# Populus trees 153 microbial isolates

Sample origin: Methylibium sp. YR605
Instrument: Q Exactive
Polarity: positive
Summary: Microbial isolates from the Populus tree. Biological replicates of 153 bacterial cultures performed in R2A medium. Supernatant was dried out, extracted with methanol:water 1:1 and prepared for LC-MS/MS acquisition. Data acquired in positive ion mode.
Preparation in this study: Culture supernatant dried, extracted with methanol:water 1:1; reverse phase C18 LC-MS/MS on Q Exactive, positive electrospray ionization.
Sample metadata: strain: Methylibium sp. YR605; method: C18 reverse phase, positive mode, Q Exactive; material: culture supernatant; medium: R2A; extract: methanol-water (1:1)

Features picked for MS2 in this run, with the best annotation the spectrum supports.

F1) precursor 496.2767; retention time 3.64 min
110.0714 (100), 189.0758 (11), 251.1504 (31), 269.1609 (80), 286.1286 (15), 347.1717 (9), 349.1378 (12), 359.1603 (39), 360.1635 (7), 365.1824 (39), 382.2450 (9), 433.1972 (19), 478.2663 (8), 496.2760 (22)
C23H38N5O7+; most likely C23H37N5O7 as [M+H]+. No structure assigned.
Peak formulas, by exact mass: m/z 110.0714 C5H8N3+; m/z 189.0758 C8H13O5+; m/z 251.1504 C12H19N4O2+; m/z 269.1609 C12H21N4O3+; m/z 286.1286 C13H20NO6+; m/z 347.1717 C17H23N4O4+; m/z 349.1378 C15H19N5O5+•; m/z 365.1824 C17H25N4O5+; m/z 382.2450 C18H32N5O4+; m/z 478.2663 C23H36N5O6+ loss of H2O; m/z 496.2760 precursor

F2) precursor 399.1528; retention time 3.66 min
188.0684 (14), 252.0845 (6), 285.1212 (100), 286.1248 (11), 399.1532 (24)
C19H24N2NaO6+; most likely C19H24N2O6 as [M+Na]+. No structure assigned.
Peak formulas, by exact mass: m/z 188.0684 C9H11NNaO2+; m/z 252.0845 C10H15NNaO5+; m/z 285.1212 C14H18N2NaO3+; m/z 399.1532 precursor

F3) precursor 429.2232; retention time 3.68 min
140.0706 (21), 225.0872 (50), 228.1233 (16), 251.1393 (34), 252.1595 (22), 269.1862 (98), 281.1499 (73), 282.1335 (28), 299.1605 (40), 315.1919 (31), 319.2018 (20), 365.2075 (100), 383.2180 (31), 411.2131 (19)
C20H33N2O8+; most likely C20H32N2O8 as [M+H]+. No structure assigned.
Peak formulas, by exact mass: m/z 140.0706 C7H10NO2+; m/z 225.0872 C10H13N2O4+; m/z 228.1233 C11H18NO4+; m/z 251.1393 C13H19N2O3+; m/z 252.1595 C14H22NO3+; m/z 269.1862 C14H25N2O3+; m/z 281.1499 C14H21N2O4+; m/z 282.1335 C14H20NO5+; m/z 299.1605 C14H23N2O5+; m/z 315.1919 C15H27N2O5+; m/z 319.2018 C18H27N2O3+; m/z 365.2075 C19H29N2O5+ loss of CH2O2 + H2O; m/z 383.2180 C19H31N2O6+ loss of CH2O2; m/z 411.2131 C20H31N2O7+ loss of H2O

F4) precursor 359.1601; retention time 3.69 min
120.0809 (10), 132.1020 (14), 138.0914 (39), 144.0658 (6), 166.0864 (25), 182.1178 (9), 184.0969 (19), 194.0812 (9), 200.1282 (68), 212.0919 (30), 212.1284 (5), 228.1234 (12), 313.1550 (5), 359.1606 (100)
Best ion formula, uncertain: C19H23N2O5+.
Peak formulas, by exact mass: m/z 120.0809 C8H10N+; m/z 132.1020 C6H14NO2+; m/z 138.0914 C8H12NO+; m/z 144.0658 C6H10NO3+; m/z 166.0864 C9H12NO2+; m/z 182.1178 C10H16NO2+; m/z 184.0969 C9H14NO3+; m/z 194.0812 C10H12NO3+; m/z 200.1282 C10H18NO3+; m/z 212.0919 C10H14NO4+; m/z 212.1284 C11H18NO3+; m/z 228.1234 C11H18NO4+; m/z 313.1550 C18H21N2O3+ loss of CH2O2; m/z 359.1606 precursor

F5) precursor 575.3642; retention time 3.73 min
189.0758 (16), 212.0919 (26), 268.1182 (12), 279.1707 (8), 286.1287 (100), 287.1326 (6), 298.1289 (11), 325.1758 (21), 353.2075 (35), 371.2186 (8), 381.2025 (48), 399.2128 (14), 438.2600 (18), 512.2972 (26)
Unassigned.

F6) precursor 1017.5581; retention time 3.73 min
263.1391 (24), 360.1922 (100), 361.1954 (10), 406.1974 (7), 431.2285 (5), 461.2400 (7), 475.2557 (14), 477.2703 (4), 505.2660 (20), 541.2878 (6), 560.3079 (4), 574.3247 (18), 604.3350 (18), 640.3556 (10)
Unknown.

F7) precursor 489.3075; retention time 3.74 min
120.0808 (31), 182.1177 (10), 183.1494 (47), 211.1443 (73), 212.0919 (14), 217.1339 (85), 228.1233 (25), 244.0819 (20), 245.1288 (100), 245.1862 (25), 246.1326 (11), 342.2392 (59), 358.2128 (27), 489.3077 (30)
C26H41N4O5+; most likely C26H40N4O5 as [M+H]+. No structure assigned. Class: Polypeptides.
Peak formulas, by exact mass: m/z 120.0808 C8H10N+; m/z 182.1177 C10H16NO2+; m/z 183.1494 C10H19N2O+; m/z 211.1443 C11H19N2O2+; m/z 212.0919 C10H14NO4+; m/z 217.1339 C13H17N2O+; m/z 228.1233 C11H18NO4+; m/z 245.1288 C14H17N2O2+; m/z 245.1862 C12H25N2O3+; m/z 342.2392 C17H32N3O4+; m/z 358.2128 C20H28N3O3+; m/z 489.3077 precursor

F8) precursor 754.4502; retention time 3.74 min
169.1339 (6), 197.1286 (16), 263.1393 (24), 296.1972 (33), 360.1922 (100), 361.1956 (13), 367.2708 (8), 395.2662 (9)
The ion is C39H60N7O8+.
Peak formulas, by exact mass: m/z 169.1339 C9H17N2O+; m/z 197.1286 C10H17N2O2+; m/z 263.1393 C14H19N2O3+; m/z 296.1972 C15H26N3O3+; m/z 395.2662 C20H35N4O4+

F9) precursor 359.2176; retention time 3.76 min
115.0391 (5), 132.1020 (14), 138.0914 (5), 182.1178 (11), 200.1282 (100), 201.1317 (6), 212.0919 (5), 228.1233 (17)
C17H31N2O6+; most likely C17H30N2O6 as [M+H]+. No structure assigned.
Peak formulas, by exact mass: m/z 115.0391 C5H7O3+; m/z 132.1020 C6H14NO2+; m/z 138.0914 C8H12NO+; m/z 182.1178 C10H16NO2+; m/z 200.1282 C10H18NO3+; m/z 212.0919 C10H14NO4+; m/z 228.1233 C11H18NO4+

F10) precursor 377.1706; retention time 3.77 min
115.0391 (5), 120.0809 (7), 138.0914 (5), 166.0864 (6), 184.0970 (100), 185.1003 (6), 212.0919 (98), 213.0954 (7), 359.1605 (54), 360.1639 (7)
C19H25N2O6+; most likely C19H24N2O6 as [M+H]+. No structure assigned.
Peak formulas, by exact mass: m/z 115.0391 C5H7O3+; m/z 120.0809 C8H10N+; m/z 138.0914 C8H12NO+; m/z 166.0864 C9H12NO2+; m/z 184.0970 C9H14NO3+; m/z 212.0919 C10H14NO4+; m/z 359.1605 C19H23N2O5+ loss of H2O
Candidates for C19H24N2O6 [M+H]+, with the chance of each: O=C(O)CCCC(=O)N1CCCC1C(=O)NC(Cc1ccccc1)C(=O)O (in silico), p=0.16; none of these, p=0.84

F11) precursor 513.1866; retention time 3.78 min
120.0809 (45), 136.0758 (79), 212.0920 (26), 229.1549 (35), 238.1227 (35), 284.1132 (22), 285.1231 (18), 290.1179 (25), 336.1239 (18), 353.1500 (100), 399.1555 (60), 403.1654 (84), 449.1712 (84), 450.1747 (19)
C26H29N2O9+; most likely C26H28N2O9 as [M+H]+. No structure assigned.
Peak formulas, by exact mass: m/z 120.0809 C8H10N+; m/z 136.0758 C8H10NO+; m/z 212.0920 C10H14NO4+; m/z 229.1549 C11H21N2O3+; m/z 238.1227 C16H16NO+; m/z 284.1132 C13H18NO6+; m/z 285.1231 C16H17N2O3+; m/z 290.1179 C19H16NO2+; m/z 336.1239 C20H18NO4+; m/z 353.1500 C20H21N2O4+; m/z 399.1555 C21H23N2O6+; m/z 403.1654 C24H23N2O4+; m/z 449.1712 C25H25N2O6+ loss of CH2O2 + H2O

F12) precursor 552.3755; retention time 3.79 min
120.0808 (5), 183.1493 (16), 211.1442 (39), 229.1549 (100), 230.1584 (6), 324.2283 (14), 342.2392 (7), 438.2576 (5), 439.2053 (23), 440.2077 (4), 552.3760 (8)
C28H50N5O6+; most likely C28H49N5O6 as [M+H]+. No structure assigned.
Peak formulas, by exact mass: m/z 120.0808 C8H10N+; m/z 183.1493 C10H19N2O+; m/z 211.1442 C11H19N2O2+; m/z 229.1549 C11H21N2O3+; m/z 324.2283 C17H30N3O3+; m/z 342.2392 C17H32N3O4+; m/z 552.3760 precursor
Candidates for C28H49N5O6 [M+H]+, with the chance of each: CC(C)CC(N)C(=O)N1CCCC1C(=O)NC(CC(C)C)C(=O)N1CCCC1C(=O)NC(CC(C)C)C(=O)O, p=0.33; CCC(C)C(N)C(=O)N1CCCC1C(=O)NC(C(=O)N1CCCC1C(=O)NC(C(=O)O)C(C)CC)C(C)CC (in silico), p=0.10; none of these, p=0.57
